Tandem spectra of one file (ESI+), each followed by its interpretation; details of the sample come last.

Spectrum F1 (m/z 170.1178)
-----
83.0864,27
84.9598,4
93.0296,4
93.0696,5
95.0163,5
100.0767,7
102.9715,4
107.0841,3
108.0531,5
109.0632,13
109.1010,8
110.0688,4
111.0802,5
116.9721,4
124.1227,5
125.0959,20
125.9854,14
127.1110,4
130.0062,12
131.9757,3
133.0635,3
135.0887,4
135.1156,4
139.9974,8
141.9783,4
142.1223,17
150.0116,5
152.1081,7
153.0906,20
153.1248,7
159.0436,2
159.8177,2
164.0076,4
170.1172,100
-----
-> Ion formula C9H16NO2+; adduct and structure open. Retention 2.1 min.
Peaks:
170.1172 C9H16NO2+ (precursor)
153.0906 C9H13O2+
152.1081 C9H14NO+
142.1223 C8H16NO+
127.1110 C8H15O+
125.0959 C8H13O+
111.0802 C7H11O+
109.1010 C8H13+
100.0767 C5H10NO+
93.0696 C7H9+
83.0864 C6H11+

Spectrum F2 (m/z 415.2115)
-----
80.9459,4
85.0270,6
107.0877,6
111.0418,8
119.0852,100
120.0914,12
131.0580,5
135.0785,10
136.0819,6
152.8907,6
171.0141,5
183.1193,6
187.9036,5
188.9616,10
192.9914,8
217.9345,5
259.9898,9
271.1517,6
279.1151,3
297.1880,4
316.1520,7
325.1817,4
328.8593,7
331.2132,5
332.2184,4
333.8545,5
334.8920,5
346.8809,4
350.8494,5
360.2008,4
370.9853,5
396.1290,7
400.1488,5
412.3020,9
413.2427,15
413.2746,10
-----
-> Ion formula C24H31O6+; adduct and structure open. Retention 6.2 min.
Candidates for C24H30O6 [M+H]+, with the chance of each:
Austinoneol, C=C1C2(C)CC3=C(C)C4(C=CC(=O)OC4(C)C)CCC3(C)C1(C(=O)OC)C(=O)C2O, p=0.14
something else, p=0.86
Peaks:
325.1817 C21H25O3+
119.0852 C9H11+

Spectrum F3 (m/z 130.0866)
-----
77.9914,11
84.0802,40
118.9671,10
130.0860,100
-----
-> Ion C6H12NO2+, likely [M+H]+ of C6H11NO2; structure open. Retention 6.7 min.
Candidates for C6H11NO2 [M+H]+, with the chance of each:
Pipecolic acid, O=C(O)C1CCCCN1, p=0.11
cycloleucine, NC1(C(=O)O)CCCC1, p=0.04
something else, p=0.85
Peaks:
130.0860 C6H12NO2+ (precursor)
84.0802 C5H10N+

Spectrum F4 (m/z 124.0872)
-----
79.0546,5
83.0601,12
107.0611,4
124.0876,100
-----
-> Ion formula C6H10N3+; adduct and structure open. Retention 8.9 min.
Peaks:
124.0876 C6H10N3+ (precursor)
107.0611 C6H7N2+
83.0601 C4H7N2+

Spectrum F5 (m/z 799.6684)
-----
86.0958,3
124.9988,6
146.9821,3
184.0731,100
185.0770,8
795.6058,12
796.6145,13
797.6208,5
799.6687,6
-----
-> Lipid SM 41:2;O2 (C46H91N2O6P, [M+H]+); chains and positions are not fixed. Retention 12.8 min.
Peaks:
799.6687 C46H92N2O6P+ (precursor)
184.0731 C5H15NO4P+
124.9988 C4HN2O3+

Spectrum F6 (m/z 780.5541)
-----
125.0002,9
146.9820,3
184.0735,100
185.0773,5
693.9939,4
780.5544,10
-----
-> Ion formula C42H80NNaO8P+; adduct and structure open. Class: Glycerophospholipids. This ion alone may not settle the call. Retention 13.4 min.

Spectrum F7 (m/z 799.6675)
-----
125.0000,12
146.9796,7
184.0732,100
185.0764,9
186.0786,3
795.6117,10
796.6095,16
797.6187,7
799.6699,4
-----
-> Lipid SM 41:2;O2 (C46H91N2O6P, [M+H]+); chains and positions are not fixed. Retention 13.4 min.
Peaks:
799.6699 C46H92N2O6P+ (precursor)
184.0732 C5H15NO4P+
125.0000 C2H6O4P+

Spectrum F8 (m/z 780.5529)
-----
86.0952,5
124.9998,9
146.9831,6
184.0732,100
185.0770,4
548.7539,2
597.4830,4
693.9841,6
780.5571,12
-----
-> Ion formula C42H80NNaO8P+; adduct and structure open. This ion alone may not settle the call. Retention 13.9 min.

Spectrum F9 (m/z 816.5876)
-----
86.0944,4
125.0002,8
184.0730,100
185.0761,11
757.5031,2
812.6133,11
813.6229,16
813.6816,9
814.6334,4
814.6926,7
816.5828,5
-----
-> Level 3: PC O-40:8 | C48H82NO7P | [M+H]+. Retention 14.1 min.
Peaks:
816.5828 C48H83NO7P+ (precursor)
184.0730 C5H15NO4P+
125.0002 C2H6O4P+

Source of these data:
Instrument: maXis 4G
Run type: blank
Study: Nobel twin study blood plasma
